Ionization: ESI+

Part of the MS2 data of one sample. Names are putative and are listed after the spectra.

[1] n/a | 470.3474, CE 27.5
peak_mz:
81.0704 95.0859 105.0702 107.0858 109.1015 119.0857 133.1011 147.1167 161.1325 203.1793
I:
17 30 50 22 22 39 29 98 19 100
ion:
[C6H9+] [C7H11+] [C8H9+] [C8H11+] [C8H13+] [C9H11+] [C10H13+] [C11H15+] [C12H17+] [C15H23+]
[2] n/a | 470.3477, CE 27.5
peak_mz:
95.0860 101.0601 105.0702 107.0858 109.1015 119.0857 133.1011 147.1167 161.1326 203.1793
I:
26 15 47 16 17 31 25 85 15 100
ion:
[C7H11+] [C5H9O2+] [C8H9+] [C8H11+] [C8H13+] [C9H11+] [C10H13+] [C11H15+] [C12H17+] [C15H23+]
[3] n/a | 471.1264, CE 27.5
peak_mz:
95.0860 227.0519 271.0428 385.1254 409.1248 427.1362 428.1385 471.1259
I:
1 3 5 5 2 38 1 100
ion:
- [C8H12NaO6+] [C9H12NaO8+] [C19H22NaO7+ loss of C3H2O3] - [C21H24NaO8+ loss of CO2] - [precursor]
[4] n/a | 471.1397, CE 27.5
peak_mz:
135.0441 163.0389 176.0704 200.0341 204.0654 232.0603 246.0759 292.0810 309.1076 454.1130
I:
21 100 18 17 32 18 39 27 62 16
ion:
[C8H7O2+] [C9H7O3+] [C10H10NO2+] [C11H6NO3+] [C11H10NO3+] [C12H10NO4+] [C13H12NO4+] [C14H14NO6+] [C14H17N2O6+] [C23H20NO9+ loss of NH3]
[5] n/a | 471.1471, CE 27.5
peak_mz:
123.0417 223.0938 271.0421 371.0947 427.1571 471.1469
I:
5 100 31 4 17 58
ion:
[C5H8NaO2+] [C10H16NaO4+] [C9H12NaO8+] [C14H20NaO10+] [C18H28NaO10+ loss of CO2] [precursor]
[6] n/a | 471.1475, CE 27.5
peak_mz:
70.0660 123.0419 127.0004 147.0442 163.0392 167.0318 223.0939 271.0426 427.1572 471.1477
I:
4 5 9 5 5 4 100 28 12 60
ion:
- [C5H8NaO2+] [C3H4NaO4+] [C9H7O2+] [C9H7O3+] [C6H8NaO4+] [C10H16NaO4+] [C9H12NaO8+] [C18H28NaO10+ loss of CO2] [precursor]
[7] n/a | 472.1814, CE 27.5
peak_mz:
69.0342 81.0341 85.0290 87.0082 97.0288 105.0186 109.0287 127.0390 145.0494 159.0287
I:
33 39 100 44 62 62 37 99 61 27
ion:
[C4H5O+] [C5H5O+] [C4H5O2+] [C3H3O3+] [C5H5O2+] [C3H5O4+] [C6H5O2+] [C6H7O3+] [C6H9O4+] [C6H7O5+]
[8] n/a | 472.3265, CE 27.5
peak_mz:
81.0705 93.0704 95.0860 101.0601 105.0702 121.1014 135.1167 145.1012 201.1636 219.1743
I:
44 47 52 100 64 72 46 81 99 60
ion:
[C6H9+] [C7H9+] [C7H11+] [C5H9O2+] [C8H9+] [C9H13+] [C10H15+] [C11H13+] [C15H21+] [C15H23O+]
[9] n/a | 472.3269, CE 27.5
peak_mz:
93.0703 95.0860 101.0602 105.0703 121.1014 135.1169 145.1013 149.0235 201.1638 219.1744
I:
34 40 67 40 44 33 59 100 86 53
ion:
[C7H9+] [C7H11+] [C5H9O2+] [C8H9+] [C9H13+] [C10H15+] [C11H13+] [C8H5O3+] [C15H21+] [C15H23O+]
[10] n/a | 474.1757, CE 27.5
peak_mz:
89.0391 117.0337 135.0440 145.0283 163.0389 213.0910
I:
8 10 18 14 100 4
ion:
[C7H5+] [C8H5O+] [C8H7O2+] [C9H5O2+] [C9H7O3+] -
[11] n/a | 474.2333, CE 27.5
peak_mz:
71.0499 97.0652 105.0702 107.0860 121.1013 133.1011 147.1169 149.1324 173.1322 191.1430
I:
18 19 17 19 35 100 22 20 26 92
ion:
[C4H7O+] [C6H9O+] [C8H9+] [C8H11+] [C9H13+] [C10H13+] [C11H15+] [C11H17+] [C13H17+] [C13H19O+]
[12] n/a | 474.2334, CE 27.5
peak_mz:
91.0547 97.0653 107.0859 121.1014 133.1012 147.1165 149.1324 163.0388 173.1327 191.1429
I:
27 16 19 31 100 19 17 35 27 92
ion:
[C7H7+] [C6H9O+] [C8H11+] [C9H13+] [C10H13+] [C11H15+] [C11H17+] [C9H7O3+] [C13H17+] [C13H19O+]
[13] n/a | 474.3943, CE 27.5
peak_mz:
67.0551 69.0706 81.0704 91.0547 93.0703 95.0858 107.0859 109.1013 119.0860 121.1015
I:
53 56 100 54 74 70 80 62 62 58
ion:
[C5H7+] [C5H9+] [C6H9+] [C7H7+] [C7H9+] [C7H11+] [C8H11+] [C8H13+] [C9H11+] [C9H13+]
[14] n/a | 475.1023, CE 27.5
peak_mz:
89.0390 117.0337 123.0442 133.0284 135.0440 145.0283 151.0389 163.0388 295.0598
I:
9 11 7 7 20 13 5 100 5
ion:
[C7H5+] [C8H5O+] [C7H7O2+] [C8H5O2+] [C8H7O2+] [C9H5O2+] [C8H7O3+] [C9H7O3+] [C17H11O5+]
[15] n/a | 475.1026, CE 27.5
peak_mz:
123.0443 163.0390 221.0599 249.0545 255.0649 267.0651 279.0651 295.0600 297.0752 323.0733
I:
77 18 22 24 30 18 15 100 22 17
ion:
[C7H7O2+] [C9H7O3+] [C15H9O2+] [C16H9O3+] [C15H11O4+] [C16H11O4+] [C17H11O4+] [C17H11O5+] [C17H13O5+] -
[16] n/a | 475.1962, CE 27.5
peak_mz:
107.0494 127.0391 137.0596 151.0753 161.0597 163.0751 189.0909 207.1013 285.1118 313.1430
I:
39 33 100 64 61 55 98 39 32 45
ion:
[C7H7O+] [C6H7O3+] [C8H9O2+] [C9H11O2+] [C10H9O2+] [C10H11O2+] [C12H13O2+] [C12H15O3+] [C17H17O4+] [C19H21O4+]
[17] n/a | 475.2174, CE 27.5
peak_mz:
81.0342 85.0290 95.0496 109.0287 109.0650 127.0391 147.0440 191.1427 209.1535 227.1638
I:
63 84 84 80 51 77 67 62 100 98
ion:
[C5H5O+] [C4H5O2+] [C6H7O+] [C6H5O2+] [C7H9O+] [C6H7O3+] [C9H7O2+] [C13H19O+] [C13H21O2+] [C13H23O3+]
[18] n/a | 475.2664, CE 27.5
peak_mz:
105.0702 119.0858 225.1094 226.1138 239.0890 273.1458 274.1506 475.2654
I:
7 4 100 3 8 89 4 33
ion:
[C8H9+] [C9H11+] [C10H18NaO4+] - [C10H16NaO5+] [C15H22NaO3+] - [precursor]
[19] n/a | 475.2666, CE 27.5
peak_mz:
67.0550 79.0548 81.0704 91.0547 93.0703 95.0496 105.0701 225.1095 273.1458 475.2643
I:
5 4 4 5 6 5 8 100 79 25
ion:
[C5H7+] [C6H7+] [C6H9+] [C7H7+] [C7H9+] [C6H7O+] [C8H9+] [C10H18NaO4+] [C15H22NaO3+] [precursor]
[20] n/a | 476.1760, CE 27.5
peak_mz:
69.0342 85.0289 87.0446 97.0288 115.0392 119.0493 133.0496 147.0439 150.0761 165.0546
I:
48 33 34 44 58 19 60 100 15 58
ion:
[C4H5O+] [C4H5O2+] [C4H7O2+] [C5H5O2+] [C5H7O3+] [C8H7O+] [C5H9O4+] [C9H7O2+] [C5H12NO4+] [C9H9O3+]

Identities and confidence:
1 (470.3474): C26H48NO6+; most likely C26H44O6 as [M+NH4]+. No structure assigned.
2 (470.3477): C26H48NO6+; most likely C26H44O6 as [M+NH4]+. No structure assigned.
3 (471.1264): C22H24NaO10+; most likely C22H24O10 as [M+Na]+. No structure assigned. Confidence 0.95.
Structure candidates for C22H24O10 [M+Na]+, most likely first: CC#CC#CC#CC#CCCC(COC(=O)CC(=O)O)OC1OC(CO)C(O)C(O)C1O, p=0.12; something else, p=0.88
4 (471.1397): C23H23N2O9+; most likely C23H22N2O9 as [M+H]+. No structure assigned. Confidence 0.73.
5 (471.1471): C19H28NaO12+; most likely C19H28O12 as [M+Na]+. No structure assigned.
6 (471.1475): C19H28NaO12+; most likely C19H28O12 as [M+Na]+. No structure assigned.
7 (472.1814): C21H30NO11+; most likely C21H26O11 as [M+NH4]+. No structure assigned.
8 (472.3265): C25H46NO7+; most likely C25H42O7 as [M+NH4]+. No structure assigned. Likely class: Prenol lipids.
9 (472.3269): C25H46NO7+; most likely C25H42O7 as [M+NH4]+. No structure assigned.
10 (474.1757): Composition C24H28NO9+; not identified further.
11 (474.2333): C22H36NO10+; most likely C22H32O10 as [M+NH4]+. No structure assigned. Confidence 0.99.
12 (474.2334): C22H36NO10+; most likely C22H32O10 as [M+NH4]+. No structure assigned. Confidence 0.93.
13 (474.3943): Composition C30H52NO3+; not identified further.
14 (475.1023): Ion formula probably C26H19O9+.
15 (475.1026): Composition C26H19O9+; not identified further. Confidence 0.95.
16 (475.1962): Ion formula probably C25H31O9+. Confidence 0.79.
17 (475.2174): Composition C22H35O11+; not identified further.
18 (475.2664): C25H40NaO7+; most likely C25H40O7 as [M+Na]+. No structure assigned.
19 (475.2666): C25H40NaO7+; most likely C25H40O7 as [M+Na]+. No structure assigned.
20 (476.1760): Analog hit: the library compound | O=C(O)CCc1cc2ccoc2cc1OC1OC(COC2OCC(O)(CO)C2O)C(O)C(O)C1O | [M+NH4]+ | delta -42.0106 | -C2H2O. So [M+NH4]+ of C20H26O12. The formula is firmer than the structure.
